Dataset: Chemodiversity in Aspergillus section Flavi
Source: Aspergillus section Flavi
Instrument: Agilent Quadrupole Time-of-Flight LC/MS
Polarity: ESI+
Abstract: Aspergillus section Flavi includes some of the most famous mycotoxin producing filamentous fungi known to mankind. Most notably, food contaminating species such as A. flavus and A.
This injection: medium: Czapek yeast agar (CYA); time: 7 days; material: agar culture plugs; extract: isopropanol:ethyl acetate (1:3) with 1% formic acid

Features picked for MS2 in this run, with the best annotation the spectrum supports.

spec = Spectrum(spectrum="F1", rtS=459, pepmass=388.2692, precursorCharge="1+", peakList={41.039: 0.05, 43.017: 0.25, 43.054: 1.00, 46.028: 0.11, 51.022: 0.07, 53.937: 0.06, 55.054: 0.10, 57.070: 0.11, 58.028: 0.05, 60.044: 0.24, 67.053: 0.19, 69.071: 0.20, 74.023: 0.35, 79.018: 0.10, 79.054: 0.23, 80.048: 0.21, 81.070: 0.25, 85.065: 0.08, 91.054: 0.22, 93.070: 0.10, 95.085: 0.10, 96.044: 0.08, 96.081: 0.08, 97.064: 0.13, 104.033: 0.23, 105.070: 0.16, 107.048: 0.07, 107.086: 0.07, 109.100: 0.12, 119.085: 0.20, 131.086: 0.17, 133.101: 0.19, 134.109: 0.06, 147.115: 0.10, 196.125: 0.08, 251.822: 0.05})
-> Best ion formula, uncertain: C20H38NO6+. Estimated probability 0.80.
Candidates for C20H37NO6 [M+H]+, with the chance of each: CCCCCCCCCCCCCCCC(=O)NC(C(=O)O)C(O)C(=O)O (in silico) (0.08); CCCCCCC(=O)CCCCCCC=CC(O)C(O)C(O)C(N)C(=O)O (in silico) (0.05); none of these (0.87)
Fragment ions: m/z 133.101 C10H13+; m/z 131.086 C10H11+; m/z 119.085 C9H11+; m/z 107.086 C8H11+; m/z 107.048 C7H7O+; m/z 105.070 C8H9+; m/z 104.033 C3H6NO3+; m/z 97.064 C6H9O+; m/z 96.081 C6H10N+; m/z 96.044 C5H6NO+; m/z 95.085 C7H11+; m/z 93.070 C7H9+; m/z 91.054 C7H7+; m/z 85.065 C5H9O+; m/z 81.070 C6H9+; m/z 79.054 C6H7+; m/z 79.018 C5H3O+; m/z 74.023 C2H4NO2+; m/z 69.071 C5H9+; m/z 60.044 C2H6NO+; m/z 58.028 C2H4NO+; m/z 57.070 C4H9+; m/z 55.054 C4H7+; m/z 51.022 C4H3+; m/z 43.054 C3H7+; m/z 43.017 C2H3O+; m/z 41.039 C3H5+

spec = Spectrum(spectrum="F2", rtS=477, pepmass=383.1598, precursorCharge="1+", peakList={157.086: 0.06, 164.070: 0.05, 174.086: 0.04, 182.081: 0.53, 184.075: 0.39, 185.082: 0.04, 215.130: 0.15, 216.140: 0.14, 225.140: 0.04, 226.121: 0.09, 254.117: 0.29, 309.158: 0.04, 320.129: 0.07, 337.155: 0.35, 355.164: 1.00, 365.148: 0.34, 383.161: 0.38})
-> C21H23N2O5+ fits the precursor and fragments; [M+H]+ of C21H22N2O5. Structure not assigned.
Fragment ions: m/z 383.161 C21H23N2O5+ precursor; m/z 365.148 C21H21N2O4+ (loss of H2O); m/z 355.164 C20H23N2O4+ (loss of CO); m/z 337.155 C20H21N2O3+ (loss of CH2O2); m/z 320.129 C20H18NO3+ (loss of CH5NO2); m/z 309.158 C19H21N2O2+ (loss of C2H2O3); m/z 254.117 C16H16NO2+; m/z 226.121 C15H16NO+; m/z 215.130 C14H17NO+•; m/z 184.075 C12H10NO+; m/z 182.081 C9H12NO3+; m/z 164.070 C9H10NO2+; m/z 157.086 C8H13O3+

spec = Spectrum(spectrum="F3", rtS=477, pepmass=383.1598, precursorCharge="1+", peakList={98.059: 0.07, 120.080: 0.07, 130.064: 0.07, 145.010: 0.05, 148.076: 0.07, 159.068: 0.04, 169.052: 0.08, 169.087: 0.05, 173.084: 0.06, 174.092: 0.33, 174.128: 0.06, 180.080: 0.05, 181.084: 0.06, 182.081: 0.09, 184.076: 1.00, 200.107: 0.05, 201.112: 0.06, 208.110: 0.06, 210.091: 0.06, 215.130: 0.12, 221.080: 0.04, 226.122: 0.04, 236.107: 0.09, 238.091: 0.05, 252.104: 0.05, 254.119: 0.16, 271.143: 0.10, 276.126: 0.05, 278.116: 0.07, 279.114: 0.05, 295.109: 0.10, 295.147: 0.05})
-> Unassigned.

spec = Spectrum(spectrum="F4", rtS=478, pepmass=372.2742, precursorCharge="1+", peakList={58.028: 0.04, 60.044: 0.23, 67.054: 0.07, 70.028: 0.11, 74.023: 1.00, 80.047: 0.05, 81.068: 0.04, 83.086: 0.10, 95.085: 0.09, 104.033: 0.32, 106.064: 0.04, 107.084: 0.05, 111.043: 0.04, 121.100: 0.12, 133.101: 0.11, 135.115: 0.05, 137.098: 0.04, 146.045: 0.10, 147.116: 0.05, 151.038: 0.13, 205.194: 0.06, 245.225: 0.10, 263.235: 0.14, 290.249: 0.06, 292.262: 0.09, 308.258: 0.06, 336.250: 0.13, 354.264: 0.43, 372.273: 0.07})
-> The ion is C20H38NO5+. Estimated probability 1.00.
Fragment ions: m/z 372.273 C20H38NO5+ precursor; m/z 354.264 C20H36NO4+ (loss of H2O); m/z 308.258 C19H34NO2+ (loss of CH2O2 + H2O); m/z 292.262 C19H34NO+ (loss of CH4O4); m/z 263.235 C18H31O+; m/z 245.225 C18H29+; m/z 205.194 C15H25+; m/z 151.038 C8H7O3+; m/z 147.116 C11H15+; m/z 146.045 C5H8NO4+; m/z 135.115 C10H15+; m/z 133.101 C10H13+; m/z 121.100 C9H13+; m/z 111.043 C6H7O2+; m/z 106.064 C7H8N+; m/z 104.033 C3H6NO3+; m/z 95.085 C7H11+; m/z 83.086 C6H11+; m/z 74.023 C2H4NO2+; m/z 70.028 C3H4NO+; m/z 67.054 C5H7+; m/z 60.044 C2H6NO+; m/z 58.028 C2H4NO+

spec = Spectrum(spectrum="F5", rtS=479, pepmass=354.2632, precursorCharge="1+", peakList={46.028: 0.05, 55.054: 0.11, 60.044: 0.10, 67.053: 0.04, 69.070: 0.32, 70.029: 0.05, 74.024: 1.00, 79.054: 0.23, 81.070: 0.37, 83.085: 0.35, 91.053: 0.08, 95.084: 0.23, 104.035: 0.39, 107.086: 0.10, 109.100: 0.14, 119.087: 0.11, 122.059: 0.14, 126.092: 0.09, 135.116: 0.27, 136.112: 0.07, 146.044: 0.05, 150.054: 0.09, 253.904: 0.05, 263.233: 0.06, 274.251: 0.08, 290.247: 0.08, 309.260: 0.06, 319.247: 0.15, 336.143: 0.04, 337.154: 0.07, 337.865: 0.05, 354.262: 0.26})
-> The ion is C20H36NO4+. Estimated probability 1.00.
Fragment ions: m/z 354.262 C20H36NO4+ precursor; m/z 290.247 C19H32NO+ (loss of CH2O2 + H2O); m/z 274.251 C19H32N+ (loss of CH4O4); m/z 150.054 C8H8NO2+; m/z 146.044 C5H8NO4+; m/z 136.112 C9H14N+; m/z 135.116 C10H15+; m/z 109.100 C8H13+; m/z 107.086 C8H11+; m/z 104.035 C3H6NO3+; m/z 95.084 C7H11+; m/z 83.085 C6H11+; m/z 81.070 C6H9+; m/z 79.054 C6H7+; m/z 74.024 C2H4NO2+; m/z 70.029 C3H4NO+; m/z 69.070 C5H9+; m/z 67.053 C5H7+; m/z 60.044 C2H6NO+; m/z 55.054 C4H7+

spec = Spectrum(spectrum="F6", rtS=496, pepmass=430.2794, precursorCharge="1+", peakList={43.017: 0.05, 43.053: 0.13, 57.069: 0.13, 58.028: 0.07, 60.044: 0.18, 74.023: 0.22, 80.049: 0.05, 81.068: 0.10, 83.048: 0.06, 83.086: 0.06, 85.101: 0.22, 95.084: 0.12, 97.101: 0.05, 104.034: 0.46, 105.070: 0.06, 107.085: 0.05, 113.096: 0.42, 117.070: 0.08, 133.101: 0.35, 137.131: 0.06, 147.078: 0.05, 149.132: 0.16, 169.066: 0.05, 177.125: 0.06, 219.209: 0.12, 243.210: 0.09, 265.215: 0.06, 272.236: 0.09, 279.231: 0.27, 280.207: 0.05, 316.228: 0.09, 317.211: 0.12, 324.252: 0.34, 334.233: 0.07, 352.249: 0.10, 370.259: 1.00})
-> Likely formula C22H39NO7 ([M+H]+, ion C22H40NO7+). Estimated probability 0.91.
Candidates for C22H39NO7 [M+H]+, with the chance of each: CCCCCCC(=O)CCCCCCC=CC(OC(C)=O)C(O)C(O)C(N)C(=O)O (in silico) (0.11); CCCCCCC(=O)CCCCCCC=CC(O)C(OC(C)=O)C(O)C(N)C(=O)O (in silico) (0.04); none of these (0.85)
Fragment ions: m/z 370.259 C20H36NO5+ (loss of C2H4O2); m/z 324.252 C19H34NO3+; m/z 317.211 C20H29O3+; m/z 316.228 C20H30NO2+; m/z 279.231 C18H31O2+; m/z 272.236 C19H30N+; m/z 265.215 C17H29O2+; m/z 149.132 C11H17+; m/z 133.101 C10H13+; m/z 117.070 C9H9+; m/z 113.096 C7H13O+; m/z 107.085 C8H11+; m/z 105.070 C8H9+; m/z 104.034 C3H6NO3+; m/z 97.101 C7H13+; m/z 95.084 C7H11+; m/z 85.101 C6H13+; m/z 83.086 C6H11+; m/z 83.048 C5H7O+; m/z 80.049 C5H6N+; m/z 74.023 C2H4NO2+; m/z 60.044 C2H6NO+; m/z 58.028 C2H4NO+; m/z 57.069 C4H9+; m/z 43.053 C3H7+; m/z 43.017 C2H3O+

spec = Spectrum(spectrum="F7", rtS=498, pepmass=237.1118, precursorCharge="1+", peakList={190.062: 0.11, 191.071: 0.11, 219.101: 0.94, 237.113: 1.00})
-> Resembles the [M+H]+ spectrum of Citrinin (CC1=c2c(C)c(O)c(C(=O)O)c(O)c2=COC1C, m/z 251.0914); the precursor differs by +H2 -O. Formula C13H16O4, [M+H]+. The scaffold is a hypothesis.
Fragment ions: m/z 237.113 C13H17O4+ precursor; m/z 219.101 C13H15O3+ (loss of H2O); m/z 190.062 C11H10O3+•

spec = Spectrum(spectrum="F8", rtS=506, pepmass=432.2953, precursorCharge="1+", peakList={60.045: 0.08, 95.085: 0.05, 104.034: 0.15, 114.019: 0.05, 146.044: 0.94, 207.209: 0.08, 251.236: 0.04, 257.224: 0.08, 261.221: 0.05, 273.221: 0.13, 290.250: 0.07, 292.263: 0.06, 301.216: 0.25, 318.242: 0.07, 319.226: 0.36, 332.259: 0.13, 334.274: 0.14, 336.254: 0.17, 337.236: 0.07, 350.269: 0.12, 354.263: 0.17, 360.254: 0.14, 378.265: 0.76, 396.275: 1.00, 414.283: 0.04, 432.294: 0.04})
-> Likely formula C22H41NO7 ([M+H]+, ion C22H42NO7+). Estimated probability 0.97.
Candidates for C22H41NO7 [M+H]+, with the chance of each: Sphingofungin D, CCCCCCC(O)CCCCCCC=CC(O)C(O)C(O)C(NC(C)=O)C(=O)O (0.09); 4-acetyloxy-2-amino-3,5,14-trihydroxyicos-6-enoic acid, CCCCCCC(O)CCCCCCC=CC(O)C(OC(C)=O)C(O)C(N)C(=O)O (0.09); none of these (0.82)
Fragment ions: m/z 432.294 C22H42NO7+ precursor; m/z 414.283 C22H40NO6+ (loss of H2O); m/z 396.275 C22H38NO5+ (loss of 2 H2O); m/z 360.254 C22H34NO3+ (loss of H8O4); m/z 354.263 C20H36NO4+ (loss of C2H6O3); m/z 350.269 C21H36NO3+ (loss of CH6O4); m/z 337.236 C20H33O4+ (loss of C2H9NO3); m/z 336.254 C20H34NO3+ (loss of C2H8O4); m/z 334.274 C21H36NO2+ (loss of CH6O5); m/z 319.226 C20H31O3+; m/z 318.242 C20H32NO2+; m/z 301.216 C20H29O2+; m/z 292.263 C19H34NO+; m/z 273.221 C19H29O+; m/z 257.224 C19H29+; m/z 251.236 C17H31O+; m/z 207.209 C15H27+; m/z 146.044 C5H8NO4+; m/z 114.019 C4H4NO3+; m/z 104.034 C3H6NO3+; m/z 95.085 C7H11+; m/z 60.045 C2H6NO+

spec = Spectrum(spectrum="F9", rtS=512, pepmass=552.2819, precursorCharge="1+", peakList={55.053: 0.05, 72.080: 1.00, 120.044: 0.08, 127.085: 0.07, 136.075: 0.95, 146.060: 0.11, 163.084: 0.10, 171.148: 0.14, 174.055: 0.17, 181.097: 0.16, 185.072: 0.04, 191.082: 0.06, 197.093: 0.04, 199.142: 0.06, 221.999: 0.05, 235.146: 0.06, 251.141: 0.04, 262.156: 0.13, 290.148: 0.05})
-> The ion is C29H38N5O6+. Estimated probability 0.93.
Fragment ions: m/z 290.148 C15H20N3O3+; m/z 262.156 C16H22O3+•; m/z 235.146 C18H19+; m/z 181.097 C9H13N2O2+; m/z 174.055 C10H8NO2+; m/z 171.148 C9H19N2O+; m/z 146.060 C9H8NO+; m/z 136.075 C8H10NO+; m/z 120.044 C7H6NO+; m/z 72.080 C4H10N+; m/z 55.053 C4H7+

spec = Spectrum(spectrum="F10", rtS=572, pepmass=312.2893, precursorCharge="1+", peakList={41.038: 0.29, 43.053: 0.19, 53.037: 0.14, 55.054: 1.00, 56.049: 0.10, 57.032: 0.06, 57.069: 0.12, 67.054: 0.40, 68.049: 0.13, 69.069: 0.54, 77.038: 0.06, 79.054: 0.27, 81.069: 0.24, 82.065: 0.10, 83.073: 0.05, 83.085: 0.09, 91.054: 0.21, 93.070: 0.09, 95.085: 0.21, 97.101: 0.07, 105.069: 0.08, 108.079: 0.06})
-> Likely formula C19H37NO2 ([M+H]+, ion C19H38NO2+). Estimated probability 0.93.
Fragment ions: m/z 105.069 C8H9+; m/z 97.101 C7H13+; m/z 95.085 C7H11+; m/z 93.070 C7H9+; m/z 91.054 C7H7+; m/z 83.085 C6H11+; m/z 82.065 C5H8N+; m/z 81.069 C6H9+; m/z 79.054 C6H7+; m/z 77.038 C6H5+; m/z 69.069 C5H9+; m/z 68.049 C4H6N+; m/z 67.054 C5H7+; m/z 57.069 C4H9+; m/z 57.032 C3H5O+; m/z 56.049 C3H6N+; m/z 55.054 C4H7+; m/z 43.053 C3H7+; m/z 41.038 C3H5+

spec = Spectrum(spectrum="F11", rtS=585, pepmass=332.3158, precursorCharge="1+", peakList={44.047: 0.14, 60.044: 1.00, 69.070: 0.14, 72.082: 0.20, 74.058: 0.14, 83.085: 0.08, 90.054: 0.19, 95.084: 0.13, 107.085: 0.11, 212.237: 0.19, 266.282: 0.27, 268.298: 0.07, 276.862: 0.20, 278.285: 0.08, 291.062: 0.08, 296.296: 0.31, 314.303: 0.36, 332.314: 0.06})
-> The ion is C19H42NO3+. Estimated probability 0.95.
Fragment ions: m/z 332.314 C19H42NO3+ precursor; m/z 314.303 C19H40NO2+ (loss of H2O); m/z 268.298 C18H38N+ (loss of CH2O2 + H2O); m/z 266.282 C18H36N+ (loss of CH6O3); m/z 212.237 C14H30N+; m/z 107.085 C8H11+; m/z 90.054 C3H8NO2+; m/z 83.085 C6H11+; m/z 69.070 C5H9+; m/z 60.044 C2H6NO+

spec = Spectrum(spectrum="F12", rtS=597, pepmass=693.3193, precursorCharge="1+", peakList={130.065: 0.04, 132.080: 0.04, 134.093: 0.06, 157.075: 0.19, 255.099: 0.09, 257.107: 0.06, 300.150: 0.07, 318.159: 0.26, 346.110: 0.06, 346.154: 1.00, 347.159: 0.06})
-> The ion is C42H41N6O4+. Class: Indoles and derivatives. Estimated probability 0.95.
Fragment ions: m/z 346.154 C21H20N3O2+; m/z 318.159 C20H20N3O+; m/z 257.107 C18H13N2+; m/z 255.099 C12H11N6O+; m/z 157.075 C10H9N2+; m/z 134.093 C4H12N3O2+; m/z 132.080 C9H10N+; m/z 130.065 C9H8N+

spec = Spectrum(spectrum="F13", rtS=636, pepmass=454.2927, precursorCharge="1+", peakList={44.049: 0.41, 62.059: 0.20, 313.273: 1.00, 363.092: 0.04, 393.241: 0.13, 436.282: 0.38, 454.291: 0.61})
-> Level 3: LPE 16:0 | C21H44NO7P | [M+H]+.
Fragment ions: m/z 454.291 C21H45NO7P+ precursor; m/z 436.282 C21H43NO6P+ (loss of H2O); m/z 313.273 C19H37O3+; m/z 62.059 C2H8NO+; m/z 44.049 C2H6N+

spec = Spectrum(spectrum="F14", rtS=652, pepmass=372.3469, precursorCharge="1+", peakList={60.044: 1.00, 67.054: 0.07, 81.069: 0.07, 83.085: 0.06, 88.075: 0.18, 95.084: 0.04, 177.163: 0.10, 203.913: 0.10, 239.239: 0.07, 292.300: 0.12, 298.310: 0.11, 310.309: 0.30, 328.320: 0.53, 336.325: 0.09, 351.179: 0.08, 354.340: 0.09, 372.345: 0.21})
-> Best ion formula, uncertain: C22H46NO3+. Estimated probability 0.75.
Fragment ions: m/z 372.345 C22H46NO3+ precursor; m/z 336.325 C22H42NO+ (loss of 2 H2O); m/z 328.320 C20H42NO2+ (loss of C2H4O); m/z 310.309 C20H40NO+ (loss of C2H6O2); m/z 298.310 C19H40NO+ (loss of C3H6O2); m/z 292.300 C20H38N+ (loss of C2H8O3); m/z 177.163 C13H21+; m/z 88.075 C4H10NO+; m/z 83.085 C6H11+; m/z 81.069 C6H9+; m/z 67.054 C5H7+; m/z 60.044 C2H6NO+

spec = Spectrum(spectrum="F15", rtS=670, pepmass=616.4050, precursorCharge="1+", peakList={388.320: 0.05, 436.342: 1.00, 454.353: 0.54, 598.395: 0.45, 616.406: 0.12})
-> Likely formula C32H57NO10 ([M+H]+, ion C32H58NO10+). Estimated probability 0.95.
Fragment ions: m/z 616.406 C32H58NO10+ precursor; m/z 598.395 C32H56NO9+ (loss of H2O); m/z 454.353 C26H48NO5+; m/z 436.342 C26H46NO4+; m/z 388.320 C25H42NO2+

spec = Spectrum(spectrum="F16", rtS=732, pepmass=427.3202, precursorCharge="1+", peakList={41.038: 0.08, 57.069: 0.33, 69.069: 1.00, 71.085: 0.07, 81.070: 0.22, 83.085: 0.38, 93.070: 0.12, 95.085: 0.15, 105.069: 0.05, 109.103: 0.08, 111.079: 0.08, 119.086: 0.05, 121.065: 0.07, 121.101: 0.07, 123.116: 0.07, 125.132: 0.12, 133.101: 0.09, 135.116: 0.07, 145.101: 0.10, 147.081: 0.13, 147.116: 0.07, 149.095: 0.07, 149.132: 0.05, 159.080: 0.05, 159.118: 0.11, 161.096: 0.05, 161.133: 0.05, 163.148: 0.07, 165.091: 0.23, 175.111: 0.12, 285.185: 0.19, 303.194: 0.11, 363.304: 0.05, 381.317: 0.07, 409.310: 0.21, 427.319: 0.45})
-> The ion is C28H43O3+. Class: Steroids and steroid derivatives. Estimated probability 1.00.
Fragment ions: m/z 427.319 C28H43O3+ precursor; m/z 409.310 C28H41O2+ (loss of H2O); m/z 363.304 C27H39+ (loss of CH2O2 + H2O); m/z 303.194 C19H27O3+; m/z 285.185 C19H25O2+; m/z 175.111 C12H15O+; m/z 165.091 C10H13O2+; m/z 163.148 C12H19+; m/z 161.133 C12H17+; m/z 161.096 C11H13O+; m/z 159.080 C11H11O+; m/z 149.132 C11H17+; m/z 149.095 C10H13O+; m/z 147.116 C11H15+; m/z 147.081 C10H11O+; m/z 145.101 C11H13+; m/z 135.116 C10H15+; m/z 133.101 C10H13+; m/z 125.132 C9H17+; m/z 123.116 C9H15+; m/z 121.101 C9H13+; m/z 121.065 C8H9O+; m/z 119.086 C9H11+; m/z 105.069 C8H9+; m/z 95.085 C7H11+; m/z 93.070 C7H9+; m/z 83.085 C6H11+; m/z 81.070 C6H9+; m/z 71.085 C5H11+; m/z 69.069 C5H9+; m/z 57.069 C4H9+; m/z 41.038 C3H5+

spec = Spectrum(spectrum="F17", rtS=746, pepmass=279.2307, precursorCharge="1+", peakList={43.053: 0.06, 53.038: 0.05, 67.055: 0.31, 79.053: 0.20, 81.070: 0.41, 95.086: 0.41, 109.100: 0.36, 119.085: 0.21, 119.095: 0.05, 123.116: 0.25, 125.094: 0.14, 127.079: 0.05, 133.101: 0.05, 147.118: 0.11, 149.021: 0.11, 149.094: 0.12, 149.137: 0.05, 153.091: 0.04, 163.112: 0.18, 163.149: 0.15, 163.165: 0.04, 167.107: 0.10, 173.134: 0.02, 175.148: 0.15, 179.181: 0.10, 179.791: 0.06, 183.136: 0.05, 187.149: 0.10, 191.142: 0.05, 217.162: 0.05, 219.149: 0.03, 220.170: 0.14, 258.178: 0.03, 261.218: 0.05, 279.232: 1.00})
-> The ion is C18H31O2+. Estimated probability 0.99.
Fragment ions: m/z 279.232 C18H31O2+ precursor; m/z 191.142 C13H19O+ (loss of C5H12O); m/z 175.148 C13H19+; m/z 167.107 C10H15O2+; m/z 163.149 C12H19+; m/z 153.091 C9H13O2+; m/z 133.101 C10H13+; m/z 123.116 C9H15+; m/z 119.085 C9H11+; m/z 109.100 C8H13+; m/z 95.086 C7H11+; m/z 81.070 C6H9+; m/z 79.053 C6H7+; m/z 67.055 C5H7+; m/z 53.038 C4H5+

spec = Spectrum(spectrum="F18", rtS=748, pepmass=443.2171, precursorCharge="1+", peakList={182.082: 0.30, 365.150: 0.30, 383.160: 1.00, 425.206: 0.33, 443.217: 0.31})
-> The ion is C24H31N2O6+. Estimated probability 0.96.
Fragment ions: m/z 443.217 C24H31N2O6+ precursor; m/z 425.206 C24H29N2O5+ (loss of H2O); m/z 383.160 C21H23N2O5+ (loss of C3H8O); m/z 365.150 C21H21N2O4+ (loss of C3H10O2); m/z 182.082 C9H12NO3+
